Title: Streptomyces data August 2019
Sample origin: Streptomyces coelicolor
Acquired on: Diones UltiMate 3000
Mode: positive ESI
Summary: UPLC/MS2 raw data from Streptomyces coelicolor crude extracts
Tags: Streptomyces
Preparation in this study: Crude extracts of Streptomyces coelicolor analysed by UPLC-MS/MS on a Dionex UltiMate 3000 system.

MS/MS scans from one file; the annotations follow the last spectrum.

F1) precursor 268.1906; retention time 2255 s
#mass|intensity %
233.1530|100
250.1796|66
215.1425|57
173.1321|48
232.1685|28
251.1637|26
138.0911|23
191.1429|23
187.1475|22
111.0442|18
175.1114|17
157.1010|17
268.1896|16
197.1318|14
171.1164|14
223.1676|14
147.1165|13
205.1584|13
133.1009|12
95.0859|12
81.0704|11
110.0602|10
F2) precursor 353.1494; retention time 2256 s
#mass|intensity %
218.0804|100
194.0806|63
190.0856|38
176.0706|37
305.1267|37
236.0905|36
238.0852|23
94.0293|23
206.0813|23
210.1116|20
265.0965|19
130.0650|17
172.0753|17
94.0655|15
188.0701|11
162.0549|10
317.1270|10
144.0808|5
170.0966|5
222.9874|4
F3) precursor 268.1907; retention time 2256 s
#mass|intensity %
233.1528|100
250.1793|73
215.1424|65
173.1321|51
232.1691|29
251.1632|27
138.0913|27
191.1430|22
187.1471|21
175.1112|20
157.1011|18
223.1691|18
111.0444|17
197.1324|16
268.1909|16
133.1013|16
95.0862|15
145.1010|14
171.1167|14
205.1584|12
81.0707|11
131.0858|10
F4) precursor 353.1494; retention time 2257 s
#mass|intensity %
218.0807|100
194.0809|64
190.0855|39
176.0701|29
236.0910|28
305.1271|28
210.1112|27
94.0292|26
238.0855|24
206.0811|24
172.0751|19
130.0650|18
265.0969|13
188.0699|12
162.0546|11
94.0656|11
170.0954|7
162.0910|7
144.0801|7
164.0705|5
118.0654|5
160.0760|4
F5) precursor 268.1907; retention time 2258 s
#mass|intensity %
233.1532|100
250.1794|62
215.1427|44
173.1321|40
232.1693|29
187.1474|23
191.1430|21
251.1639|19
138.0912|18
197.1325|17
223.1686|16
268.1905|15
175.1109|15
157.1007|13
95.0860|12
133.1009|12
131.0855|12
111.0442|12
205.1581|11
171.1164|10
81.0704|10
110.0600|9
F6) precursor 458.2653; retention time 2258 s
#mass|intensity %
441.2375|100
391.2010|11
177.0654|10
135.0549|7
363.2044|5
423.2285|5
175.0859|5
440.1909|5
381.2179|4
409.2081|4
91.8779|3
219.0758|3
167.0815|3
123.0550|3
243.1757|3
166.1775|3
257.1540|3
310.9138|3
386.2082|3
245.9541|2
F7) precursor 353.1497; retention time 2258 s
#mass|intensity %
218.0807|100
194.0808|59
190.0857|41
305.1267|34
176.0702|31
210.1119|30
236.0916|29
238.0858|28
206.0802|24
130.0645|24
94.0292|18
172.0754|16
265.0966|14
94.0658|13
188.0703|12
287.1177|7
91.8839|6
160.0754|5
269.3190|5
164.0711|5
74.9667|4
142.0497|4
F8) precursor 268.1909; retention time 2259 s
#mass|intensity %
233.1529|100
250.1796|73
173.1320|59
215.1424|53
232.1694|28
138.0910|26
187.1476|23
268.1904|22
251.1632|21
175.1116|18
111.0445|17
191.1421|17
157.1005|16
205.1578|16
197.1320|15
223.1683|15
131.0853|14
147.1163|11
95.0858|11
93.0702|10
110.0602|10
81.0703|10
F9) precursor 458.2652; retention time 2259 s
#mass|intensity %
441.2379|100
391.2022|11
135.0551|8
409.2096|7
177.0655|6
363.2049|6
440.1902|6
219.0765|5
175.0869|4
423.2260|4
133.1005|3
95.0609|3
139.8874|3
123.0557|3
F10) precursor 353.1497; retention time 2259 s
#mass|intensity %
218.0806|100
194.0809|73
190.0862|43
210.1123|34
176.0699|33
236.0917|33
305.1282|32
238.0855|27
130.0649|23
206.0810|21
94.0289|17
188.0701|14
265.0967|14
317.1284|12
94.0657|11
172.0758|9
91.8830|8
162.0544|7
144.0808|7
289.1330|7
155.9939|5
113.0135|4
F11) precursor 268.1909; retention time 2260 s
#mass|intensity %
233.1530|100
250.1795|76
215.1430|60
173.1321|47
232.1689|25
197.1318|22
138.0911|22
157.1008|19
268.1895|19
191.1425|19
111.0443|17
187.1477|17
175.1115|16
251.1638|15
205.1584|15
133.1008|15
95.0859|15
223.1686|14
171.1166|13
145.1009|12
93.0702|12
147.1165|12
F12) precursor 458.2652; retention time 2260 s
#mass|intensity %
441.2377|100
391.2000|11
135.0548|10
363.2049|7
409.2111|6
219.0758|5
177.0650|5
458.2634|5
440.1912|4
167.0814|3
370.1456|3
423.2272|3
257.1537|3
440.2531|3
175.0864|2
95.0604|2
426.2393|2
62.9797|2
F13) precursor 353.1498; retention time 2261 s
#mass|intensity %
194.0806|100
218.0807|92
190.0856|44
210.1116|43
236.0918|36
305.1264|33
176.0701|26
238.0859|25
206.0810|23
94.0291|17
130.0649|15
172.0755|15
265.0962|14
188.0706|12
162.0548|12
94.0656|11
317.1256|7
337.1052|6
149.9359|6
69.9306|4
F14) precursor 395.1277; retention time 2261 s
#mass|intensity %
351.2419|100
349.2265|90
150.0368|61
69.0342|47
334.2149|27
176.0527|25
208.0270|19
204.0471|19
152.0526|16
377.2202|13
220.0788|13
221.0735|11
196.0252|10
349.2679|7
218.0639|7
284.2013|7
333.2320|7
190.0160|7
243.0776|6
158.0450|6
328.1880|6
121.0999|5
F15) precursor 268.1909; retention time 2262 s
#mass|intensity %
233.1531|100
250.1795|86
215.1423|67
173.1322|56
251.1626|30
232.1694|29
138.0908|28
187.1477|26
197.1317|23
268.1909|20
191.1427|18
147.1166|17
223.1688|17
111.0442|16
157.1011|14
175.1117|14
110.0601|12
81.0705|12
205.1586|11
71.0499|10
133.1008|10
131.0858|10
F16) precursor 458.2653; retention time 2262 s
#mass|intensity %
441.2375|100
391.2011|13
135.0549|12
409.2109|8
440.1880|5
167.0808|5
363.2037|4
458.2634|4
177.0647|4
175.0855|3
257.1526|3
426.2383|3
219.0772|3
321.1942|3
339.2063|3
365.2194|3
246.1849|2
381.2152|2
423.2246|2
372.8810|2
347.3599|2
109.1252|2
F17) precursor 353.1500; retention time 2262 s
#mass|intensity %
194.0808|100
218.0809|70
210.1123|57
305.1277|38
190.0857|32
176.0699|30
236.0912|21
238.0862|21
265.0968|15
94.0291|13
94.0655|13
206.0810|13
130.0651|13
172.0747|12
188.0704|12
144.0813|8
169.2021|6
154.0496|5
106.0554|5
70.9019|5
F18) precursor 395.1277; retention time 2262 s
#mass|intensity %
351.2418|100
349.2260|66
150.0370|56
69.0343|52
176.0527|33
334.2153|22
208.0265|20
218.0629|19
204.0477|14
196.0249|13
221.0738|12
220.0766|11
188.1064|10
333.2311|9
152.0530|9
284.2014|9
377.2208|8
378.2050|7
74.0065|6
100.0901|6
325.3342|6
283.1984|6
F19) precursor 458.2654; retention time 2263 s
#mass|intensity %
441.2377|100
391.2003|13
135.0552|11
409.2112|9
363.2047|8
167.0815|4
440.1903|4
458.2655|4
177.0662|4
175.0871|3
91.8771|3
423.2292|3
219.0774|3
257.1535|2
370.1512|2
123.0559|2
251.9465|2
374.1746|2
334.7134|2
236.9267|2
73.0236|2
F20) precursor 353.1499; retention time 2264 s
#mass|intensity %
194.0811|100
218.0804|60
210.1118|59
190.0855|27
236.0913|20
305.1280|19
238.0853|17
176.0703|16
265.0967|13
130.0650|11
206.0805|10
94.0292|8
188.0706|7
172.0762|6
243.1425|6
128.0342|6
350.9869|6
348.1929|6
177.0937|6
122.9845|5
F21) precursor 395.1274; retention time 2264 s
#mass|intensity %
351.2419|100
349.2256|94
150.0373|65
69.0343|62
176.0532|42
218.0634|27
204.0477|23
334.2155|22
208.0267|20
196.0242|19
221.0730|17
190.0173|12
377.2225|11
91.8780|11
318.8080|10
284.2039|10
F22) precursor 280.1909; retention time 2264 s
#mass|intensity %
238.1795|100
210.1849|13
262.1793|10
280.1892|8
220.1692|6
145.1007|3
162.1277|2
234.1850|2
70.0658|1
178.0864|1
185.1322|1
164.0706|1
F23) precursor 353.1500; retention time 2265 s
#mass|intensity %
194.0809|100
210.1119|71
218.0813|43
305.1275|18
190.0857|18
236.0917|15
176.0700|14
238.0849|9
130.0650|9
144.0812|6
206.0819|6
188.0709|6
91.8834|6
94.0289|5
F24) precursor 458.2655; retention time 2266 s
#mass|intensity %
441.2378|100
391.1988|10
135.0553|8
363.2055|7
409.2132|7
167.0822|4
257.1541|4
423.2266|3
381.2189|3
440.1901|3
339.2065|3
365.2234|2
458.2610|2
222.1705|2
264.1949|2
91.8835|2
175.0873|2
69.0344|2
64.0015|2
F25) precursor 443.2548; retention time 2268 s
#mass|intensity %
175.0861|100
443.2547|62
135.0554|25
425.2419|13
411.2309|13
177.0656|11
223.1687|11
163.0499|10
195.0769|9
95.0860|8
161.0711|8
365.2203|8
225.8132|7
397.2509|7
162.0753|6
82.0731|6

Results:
F1 (268.1906): Ion C15H26NO3+, likely [M+H]+ of C15H25NO3; structure open.
Fragment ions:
m/z 81.0704 C6H9+ (C9H17NO3 lost)
m/z 95.0859 C7H11+ (C8H15NO3 lost)
m/z 110.0602 C6H8NO+ (C9H18O2 lost)
m/z 111.0442 C6H7O2+ (C9H19NO lost)
m/z 133.1009 C10H13+ (C5H13NO3 lost)
m/z 138.0911 C8H12NO+ (C7H14O2 lost)
m/z 147.1165 C11H15+ (C4H11NO3 lost)
m/z 157.1010 C12H13+ (C3H13NO3 lost)
m/z 171.1164 C13H15+ (C2H11NO3 lost)
m/z 173.1321 C13H17+ (C2H9NO3 lost)
m/z 175.1114 C12H15O+ (C3H11NO2 lost)
m/z 187.1475 C14H19+ (CH7NO3 lost)
m/z 191.1429 C13H19O+ (C2H7NO2 lost)
m/z 197.1318 C15H17+ (H9NO3 lost)
m/z 205.1584 C14H21O+ (CH5NO2 lost)
m/z 215.1425 C15H19O+ (2 H2O + NH3 lost)
m/z 223.1676 C14H23O2+ (CH3NO lost)
m/z 232.1685 C15H22NO+ (2 H2O lost)
m/z 233.1530 C15H21O2+ (H2O + NH3 lost)
m/z 250.1796 C15H24NO2+ (H2O lost)
m/z 251.1637 C15H23O3+ (NH3 lost)
m/z 268.1896 precursor
F2 (353.1494): Ion C20H21N2O4+, likely [M+H]+ of C20H20N2O4; structure open. Confidence 0.94.
Fragment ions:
m/z 94.0293 C5H4NO+
m/z 94.0655 C6H8N+
m/z 130.0650 C9H8N+
m/z 144.0808 C10H10N+
m/z 162.0549 C9H8NO2+ (C11H13NO2 lost)
m/z 170.0966 C12H12N+ (C8H9NO4 lost)
m/z 172.0753 C11H10NO+ (C9H11NO3 lost)
m/z 176.0706 C10H10NO2+ (C10H11NO2 lost)
m/z 188.0701 C11H10NO2+ (C9H11NO2 lost)
m/z 190.0856 C11H12NO2+ (C9H9NO2 lost)
m/z 194.0806 C10H12NO3+ (C10H9NO lost)
m/z 206.0813 C11H12NO3+ (C9H9NO lost)
m/z 210.1116 C11H16NO3+ (C9H5NO lost)
m/z 218.0804 C12H12NO3+ (C8H9NO lost)
m/z 236.0905 C12H14NO4+ (C8H7N lost)
m/z 238.0852 C15H12NO2+ (C5H9NO2 lost)
m/z 265.0965 C16H13N2O2+ (C4H8O2 lost)
m/z 305.1267 C19H17N2O2+ (CH4O2 lost)
m/z 317.1270 C20H17N2O2+ (2 H2O lost)
F3 (268.1907): Ion C15H26NO3+, likely [M+H]+ of C15H25NO3; structure open. Confidence 0.84.
Fragment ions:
m/z 81.0707 C6H9+ (C9H17NO3 lost)
m/z 95.0862 C7H11+ (C8H15NO3 lost)
m/z 111.0444 C6H7O2+ (C9H19NO lost)
m/z 131.0858 C10H11+ (C5H15NO3 lost)
m/z 133.1013 C10H13+ (C5H13NO3 lost)
m/z 138.0913 C8H12NO+ (C7H14O2 lost)
m/z 145.1010 C11H13+ (C4H13NO3 lost)
m/z 157.1011 C12H13+ (C3H13NO3 lost)
m/z 171.1167 C13H15+ (C2H11NO3 lost)
m/z 173.1321 C13H17+ (C2H9NO3 lost)
m/z 175.1112 C12H15O+ (C3H11NO2 lost)
m/z 187.1471 C14H19+ (CH7NO3 lost)
m/z 191.1430 C13H19O+ (C2H7NO2 lost)
m/z 197.1324 C15H17+ (H9NO3 lost)
m/z 205.1584 C14H21O+ (CH5NO2 lost)
m/z 215.1424 C15H19O+ (2 H2O + NH3 lost)
m/z 223.1691 C14H23O2+ (CH3NO lost)
m/z 232.1691 C15H22NO+ (2 H2O lost)
m/z 233.1528 C15H21O2+ (H2O + NH3 lost)
m/z 250.1793 C15H24NO2+ (H2O lost)
m/z 251.1632 C15H23O3+ (NH3 lost)
m/z 268.1909 precursor
F4 (353.1494): Ion C20H21N2O4+, likely [M+H]+ of C20H20N2O4; structure open.
Fragment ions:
m/z 94.0292 C5H4NO+
m/z 94.0656 C6H8N+
m/z 118.0654 C8H8N+
m/z 130.0650 C9H8N+
m/z 144.0801 C10H10N+
m/z 160.0760 C10H10NO+ (C10H11NO3 lost)
m/z 162.0546 C9H8NO2+ (C11H13NO2 lost)
m/z 162.0910 C10H12NO+ (C10H9NO3 lost)
m/z 164.0705 C9H10NO2+ (C11H11NO2 lost)
m/z 170.0954 C12H12N+ (C8H9NO4 lost)
m/z 172.0751 C11H10NO+ (C9H11NO3 lost)
m/z 176.0701 C10H10NO2+ (C10H11NO2 lost)
m/z 188.0699 C11H10NO2+ (C9H11NO2 lost)
m/z 190.0855 C11H12NO2+ (C9H9NO2 lost)
m/z 194.0809 C10H12NO3+ (C10H9NO lost)
m/z 206.0811 C11H12NO3+ (C9H9NO lost)
m/z 210.1112 C11H16NO3+ (C9H5NO lost)
m/z 218.0807 C12H12NO3+ (C8H9NO lost)
m/z 236.0910 C12H14NO4+ (C8H7N lost)
m/z 238.0855 C15H12NO2+ (C5H9NO2 lost)
m/z 265.0969 C16H13N2O2+ (C4H8O2 lost)
m/z 305.1271 C19H17N2O2+ (CH4O2 lost)
F5 (268.1907): Ion C15H26NO3+, likely [M+H]+ of C15H25NO3; structure open.
Fragment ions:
m/z 81.0704 C6H9+ (C9H17NO3 lost)
m/z 95.0860 C7H11+ (C8H15NO3 lost)
m/z 110.0600 C6H8NO+ (C9H18O2 lost)
m/z 111.0442 C6H7O2+ (C9H19NO lost)
m/z 131.0855 C10H11+ (C5H15NO3 lost)
m/z 133.1009 C10H13+ (C5H13NO3 lost)
m/z 138.0912 C8H12NO+ (C7H14O2 lost)
m/z 157.1007 C12H13+ (C3H13NO3 lost)
m/z 171.1164 C13H15+ (C2H11NO3 lost)
m/z 173.1321 C13H17+ (C2H9NO3 lost)
m/z 175.1109 C12H15O+ (C3H11NO2 lost)
m/z 187.1474 C14H19+ (CH7NO3 lost)
m/z 191.1430 C13H19O+ (C2H7NO2 lost)
m/z 197.1325 C15H17+ (H9NO3 lost)
m/z 205.1581 C14H21O+ (CH5NO2 lost)
m/z 215.1427 C15H19O+ (2 H2O + NH3 lost)
m/z 223.1686 C14H23O2+ (CH3NO lost)
m/z 232.1693 C15H22NO+ (2 H2O lost)
m/z 233.1532 C15H21O2+ (H2O + NH3 lost)
m/z 250.1794 C15H24NO2+ (H2O lost)
m/z 251.1639 C15H23O3+ (NH3 lost)
m/z 268.1905 precursor
F6 (458.2653): The ion is C25H36N3O5+.
Fragment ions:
m/z 135.0549 C7H7N2O+
m/z 175.0859 C10H11N2O+
m/z 177.0654 C9H9N2O2+
m/z 363.2044 C23H27N2O2+ (C2H9NO3 lost)
m/z 381.2179 C23H29N2O3+ (C2H7NO2 lost)
m/z 391.2010 C24H27N2O3+ (CH9NO2 lost)
m/z 409.2081 C24H29N2O4+ (CH7NO lost)
m/z 423.2285 C25H31N2O4+ (H2O + NH3 lost)
m/z 441.2375 C25H33N2O5+ (NH3 lost)
F7 (353.1497): Ion C20H21N2O4+, likely [M+H]+ of C20H20N2O4; structure open.
Fragment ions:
m/z 94.0292 C5H4NO+
m/z 94.0658 C6H8N+
m/z 130.0645 C9H8N+
m/z 160.0754 C10H10NO+ (C10H11NO3 lost)
m/z 164.0711 C9H10NO2+ (C11H11NO2 lost)
m/z 172.0754 C11H10NO+ (C9H11NO3 lost)
m/z 176.0702 C10H10NO2+ (C10H11NO2 lost)
m/z 188.0703 C11H10NO2+ (C9H11NO2 lost)
m/z 190.0857 C11H12NO2+ (C9H9NO2 lost)
m/z 194.0808 C10H12NO3+ (C10H9NO lost)
m/z 206.0802 C11H12NO3+ (C9H9NO lost)
m/z 210.1119 C11H16NO3+ (C9H5NO lost)
m/z 218.0807 C12H12NO3+ (C8H9NO lost)
m/z 236.0916 C12H14NO4+ (C8H7N lost)
m/z 238.0858 C15H12NO2+ (C5H9NO2 lost)
m/z 265.0966 C16H13N2O2+ (C4H8O2 lost)
m/z 287.1177 C19H15N2O+ (CH6O3 lost)
m/z 305.1267 C19H17N2O2+ (CH4O2 lost)
F8 (268.1909): Ion C15H26NO3+, likely [M+H]+ of C15H25NO3; structure open. Confidence 0.84.
Fragment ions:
m/z 81.0703 C6H9+ (C9H17NO3 lost)
m/z 93.0702 C7H9+ (C8H17NO3 lost)
m/z 95.0858 C7H11+ (C8H15NO3 lost)
m/z 110.0602 C6H8NO+ (C9H18O2 lost)
m/z 111.0445 C6H7O2+ (C9H19NO lost)
m/z 131.0853 C10H11+ (C5H15NO3 lost)
m/z 138.0910 C8H12NO+ (C7H14O2 lost)
m/z 147.1163 C11H15+ (C4H11NO3 lost)
m/z 157.1005 C12H13+ (C3H13NO3 lost)
m/z 173.1320 C13H17+ (C2H9NO3 lost)
m/z 175.1116 C12H15O+ (C3H11NO2 lost)
m/z 187.1476 C14H19+ (CH7NO3 lost)
m/z 191.1421 C13H19O+ (C2H7NO2 lost)
m/z 197.1320 C15H17+ (H9NO3 lost)
m/z 205.1578 C14H21O+ (CH5NO2 lost)
m/z 215.1424 C15H19O+ (2 H2O + NH3 lost)
m/z 223.1683 C14H23O2+ (CH3NO lost)
m/z 232.1694 C15H22NO+ (2 H2O lost)
m/z 233.1529 C15H21O2+ (H2O + NH3 lost)
m/z 250.1796 C15H24NO2+ (H2O lost)
m/z 251.1632 C15H23O3+ (NH3 lost)
m/z 268.1904 precursor
F9 (458.2652): The ion is C25H36N3O5+.
Fragment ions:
m/z 135.0551 C7H7N2O+
m/z 175.0869 C10H11N2O+
m/z 177.0655 C9H9N2O2+
m/z 219.0765 C11H11N2O3+
m/z 363.2049 C23H27N2O2+ (C2H9NO3 lost)
m/z 391.2022 C24H27N2O3+ (CH9NO2 lost)
m/z 409.2096 C24H29N2O4+ (CH7NO lost)
m/z 423.2260 C25H31N2O4+ (H2O + NH3 lost)
m/z 441.2379 C25H33N2O5+ (NH3 lost)
F10 (353.1497): Ion C20H21N2O4+, likely [M+H]+ of C20H20N2O4; structure open.
Fragment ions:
m/z 94.0289 C5H4NO+
m/z 94.0657 C6H8N+
m/z 130.0649 C9H8N+
m/z 144.0808 C10H10N+
m/z 162.0544 C9H8NO2+ (C11H13NO2 lost)
m/z 172.0758 C11H10NO+ (C9H11NO3 lost)
m/z 176.0699 C10H10NO2+ (C10H11NO2 lost)
m/z 188.0701 C11H10NO2+ (C9H11NO2 lost)
m/z 190.0862 C11H12NO2+ (C9H9NO2 lost)
m/z 194.0809 C10H12NO3+ (C10H9NO lost)
m/z 206.0810 C11H12NO3+ (C9H9NO lost)
m/z 210.1123 C11H16NO3+ (C9H5NO lost)
m/z 218.0806 C12H12NO3+ (C8H9NO lost)
m/z 236.0917 C12H14NO4+ (C8H7N lost)
m/z 238.0855 C15H12NO2+ (C5H9NO2 lost)
m/z 265.0967 C16H13N2O2+ (C4H8O2 lost)
m/z 289.1330 C19H17N2O+ (CH2O2 + H2O lost)
m/z 305.1282 C19H17N2O2+ (CH4O2 lost)
m/z 317.1284 C20H17N2O2+ (2 H2O lost)
F11 (268.1909): Ion C15H26NO3+, likely [M+H]+ of C15H25NO3; structure open. Confidence 0.84.
Fragment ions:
m/z 93.0702 C7H9+ (C8H17NO3 lost)
m/z 95.0859 C7H11+ (C8H15NO3 lost)
m/z 111.0443 C6H7O2+ (C9H19NO lost)
m/z 133.1008 C10H13+ (C5H13NO3 lost)
m/z 138.0911 C8H12NO+ (C7H14O2 lost)
m/z 145.1009 C11H13+ (C4H13NO3 lost)
m/z 147.1165 C11H15+ (C4H11NO3 lost)
m/z 157.1008 C12H13+ (C3H13NO3 lost)
m/z 171.1166 C13H15+ (C2H11NO3 lost)
m/z 173.1321 C13H17+ (C2H9NO3 lost)
m/z 175.1115 C12H15O+ (C3H11NO2 lost)
m/z 187.1477 C14H19+ (CH7NO3 lost)
m/z 191.1425 C13H19O+ (C2H7NO2 lost)
m/z 197.1318 C15H17+ (H9NO3 lost)
m/z 205.1584 C14H21O+ (CH5NO2 lost)
m/z 215.1430 C15H19O+ (2 H2O + NH3 lost)
m/z 223.1686 C14H23O2+ (CH3NO lost)
m/z 232.1689 C15H22NO+ (2 H2O lost)
m/z 233.1530 C15H21O2+ (H2O + NH3 lost)
m/z 250.1795 C15H24NO2+ (H2O lost)
m/z 251.1638 C15H23O3+ (NH3 lost)
m/z 268.1895 precursor
F12 (458.2652): The ion is C25H36N3O5+.
Fragment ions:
m/z 135.0548 C7H7N2O+
m/z 177.0650 C9H9N2O2+
m/z 219.0758 C11H11N2O3+
m/z 363.2049 C23H27N2O2+ (C2H9NO3 lost)
m/z 391.2000 C24H27N2O3+ (CH9NO2 lost)
m/z 409.2111 C24H29N2O4+ (CH7NO lost)
m/z 441.2377 C25H33N2O5+ (NH3 lost)
m/z 458.2634 precursor
F13 (353.1498): Ion C20H21N2O4+, likely [M+H]+ of C20H20N2O4; structure open. Confidence 0.94.
Fragment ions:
m/z 94.0291 C5H4NO+
m/z 94.0656 C6H8N+
m/z 130.0649 C9H8N+
m/z 162.0548 C9H8NO2+ (C11H13NO2 lost)
m/z 172.0755 C11H10NO+ (C9H11NO3 lost)
m/z 176.0701 C10H10NO2+ (C10H11NO2 lost)
m/z 188.0706 C11H10NO2+ (C9H11NO2 lost)
m/z 190.0856 C11H12NO2+ (C9H9NO2 lost)
m/z 194.0806 C10H12NO3+ (C10H9NO lost)
m/z 206.0810 C11H12NO3+ (C9H9NO lost)
m/z 210.1116 C11H16NO3+ (C9H5NO lost)
m/z 218.0807 C12H12NO3+ (C8H9NO lost)
m/z 236.0918 C12H14NO4+ (C8H7N lost)
m/z 238.0859 C15H12NO2+ (C5H9NO2 lost)
m/z 265.0962 C16H13N2O2+ (C4H8O2 lost)
m/z 305.1264 C19H17N2O2+ (CH4O2 lost)
m/z 317.1256 C20H17N2O2+ (2 H2O lost)
F14 (395.1277): Unknown.
F15 (268.1909): The ion is C15H26NO3+.
Fragment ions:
m/z 71.0499 C4H7O+ (C11H19NO2 lost)
m/z 81.0705 C6H9+ (C9H17NO3 lost)
m/z 110.0601 C6H8NO+ (C9H18O2 lost)
m/z 111.0442 C6H7O2+ (C9H19NO lost)
m/z 131.0858 C10H11+ (C5H15NO3 lost)
m/z 133.1008 C10H13+ (C5H13NO3 lost)
m/z 138.0908 C8H12NO+ (C7H14O2 lost)
m/z 147.1166 C11H15+ (C4H11NO3 lost)
m/z 157.1011 C12H13+ (C3H13NO3 lost)
m/z 173.1322 C13H17+ (C2H9NO3 lost)
m/z 175.1117 C12H15O+ (C3H11NO2 lost)
m/z 187.1477 C14H19+ (CH7NO3 lost)
m/z 191.1427 C13H19O+ (C2H7NO2 lost)
m/z 197.1317 C15H17+ (H9NO3 lost)
m/z 205.1586 C14H21O+ (CH5NO2 lost)
m/z 215.1423 C15H19O+ (2 H2O + NH3 lost)
m/z 223.1688 C14H23O2+ (CH3NO lost)
m/z 232.1694 C15H22NO+ (2 H2O lost)
m/z 233.1531 C15H21O2+ (H2O + NH3 lost)
m/z 250.1795 C15H24NO2+ (H2O lost)
m/z 251.1626 C15H23O3+ (NH3 lost)
m/z 268.1909 precursor
F16 (458.2653): The ion is C25H36N3O5+.
Fragment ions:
m/z 135.0549 C7H7N2O+
m/z 167.0808 C8H11N2O2+
m/z 391.2011 C24H27N2O3+ (CH9NO2 lost)
m/z 409.2109 C24H29N2O4+ (CH7NO lost)
m/z 441.2375 C25H33N2O5+ (NH3 lost)
m/z 458.2634 precursor
F17 (353.1500): Ion C20H21N2O4+, likely [M+H]+ of C20H20N2O4; structure open.
Fragment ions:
m/z 94.0291 C5H4NO+
m/z 94.0655 C6H8N+
m/z 130.0651 C9H8N+
m/z 144.0813 C10H10N+
m/z 154.0496 C7H8NO3+ (C13H13NO lost)
m/z 172.0747 C11H10NO+ (C9H11NO3 lost)
m/z 176.0699 C10H10NO2+ (C10H11NO2 lost)
m/z 188.0704 C11H10NO2+ (C9H11NO2 lost)
m/z 190.0857 C11H12NO2+ (C9H9NO2 lost)
m/z 194.0808 C10H12NO3+ (C10H9NO lost)
m/z 206.0810 C11H12NO3+ (C9H9NO lost)
m/z 210.1123 C11H16NO3+ (C9H5NO lost)
m/z 218.0809 C12H12NO3+ (C8H9NO lost)
m/z 236.0912 C12H14NO4+ (C8H7N lost)
m/z 238.0862 C15H12NO2+ (C5H9NO2 lost)
m/z 265.0968 C16H13N2O2+ (C4H8O2 lost)
m/z 305.1277 C19H17N2O2+ (CH4O2 lost)
F18 (395.1277): No annotation.
F19 (458.2654): The ion is C25H36N3O5+. Confidence 0.99.
Fragment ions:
m/z 135.0552 C7H7N2O+
m/z 167.0815 C8H11N2O2+
m/z 363.2047 C23H27N2O2+ (C2H9NO3 lost)
m/z 391.2003 C24H27N2O3+ (CH9NO2 lost)
m/z 409.2112 C24H29N2O4+ (CH7NO lost)
m/z 441.2377 C25H33N2O5+ (NH3 lost)
m/z 458.2655 precursor
F20 (353.1499): Ion C20H21N2O4+, likely [M+H]+ of C20H20N2O4; structure open.
Fragment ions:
m/z 94.0292 C5H4NO+
m/z 128.0342 C5H6NO3+
m/z 130.0650 C9H8N+
m/z 172.0762 C11H10NO+ (C9H11NO3 lost)
m/z 176.0703 C10H10NO2+ (C10H11NO2 lost)
m/z 188.0706 C11H10NO2+ (C9H11NO2 lost)
m/z 190.0855 C11H12NO2+ (C9H9NO2 lost)
m/z 194.0811 C10H12NO3+ (C10H9NO lost)
m/z 206.0805 C11H12NO3+ (C9H9NO lost)
m/z 210.1118 C11H16NO3+ (C9H5NO lost)
m/z 218.0804 C12H12NO3+ (C8H9NO lost)
m/z 236.0913 C12H14NO4+ (C8H7N lost)
m/z 238.0853 C15H12NO2+ (C5H9NO2 lost)
m/z 265.0967 C16H13N2O2+ (C4H8O2 lost)
m/z 305.1280 C19H17N2O2+ (CH4O2 lost)
F21 (395.1274): Unknown.
F22 (280.1909): Ion C16H26NO3+, likely [M+H]+ of C16H25NO3; structure open. Confidence 0.96.
Fragment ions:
m/z 210.1849 C13H24NO+ (C3H2O2 lost)
m/z 220.1692 C14H22NO+ (C2H4O2 lost)
m/z 238.1795 C14H24NO2+ (C2H2O lost)
m/z 262.1793 C16H24NO2+ (H2O lost)
m/z 280.1892 precursor
F23 (353.1500): Ion C20H21N2O4+, likely [M+H]+ of C20H20N2O4; structure open.
Fragment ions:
m/z 94.0289 C5H4NO+
m/z 130.0650 C9H8N+
m/z 144.0812 C10H10N+
m/z 176.0700 C10H10NO2+ (C10H11NO2 lost)
m/z 188.0709 C11H10NO2+ (C9H11NO2 lost)
m/z 190.0857 C11H12NO2+ (C9H9NO2 lost)
m/z 194.0809 C10H12NO3+ (C10H9NO lost)
m/z 206.0819 C11H12NO3+ (C9H9NO lost)
m/z 210.1119 C11H16NO3+ (C9H5NO lost)
m/z 218.0813 C12H12NO3+ (C8H9NO lost)
m/z 236.0917 C12H14NO4+ (C8H7N lost)
m/z 238.0849 C15H12NO2+ (C5H9NO2 lost)
m/z 305.1275 C19H17N2O2+ (CH4O2 lost)
F24 (458.2655): The ion is C25H36N3O5+. Confidence 0.99.
Fragment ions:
m/z 135.0553 C7H7N2O+
m/z 167.0822 C8H11N2O2+
m/z 363.2055 C23H27N2O2+ (C2H9NO3 lost)
m/z 391.1988 C24H27N2O3+ (CH9NO2 lost)
m/z 409.2132 C24H29N2O4+ (CH7NO lost)
m/z 441.2378 C25H33N2O5+ (NH3 lost)
m/z 458.2610 precursor
F25 (443.2548): Ion C25H35N2O5+, likely [M+H]+ of C25H34N2O5; structure open.
Fragment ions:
m/z 95.0860 C7H11+
m/z 135.0554 C7H7N2O+
m/z 161.0711 C9H9N2O+
m/z 162.0753 C6H12NO4+
m/z 163.0499 C8H7N2O2+
m/z 175.0861 C10H11N2O+
m/z 177.0656 C9H9N2O2+
m/z 195.0769 C9H11N2O3+
m/z 223.1687 C14H23O2+
m/z 365.2203 C23H29N2O2+ (C2H6O3 lost)
m/z 397.2509 C24H33N2O3+ (CH2O2 lost)
m/z 425.2419 C25H33N2O4+ (H2O lost)
m/z 443.2547 precursor
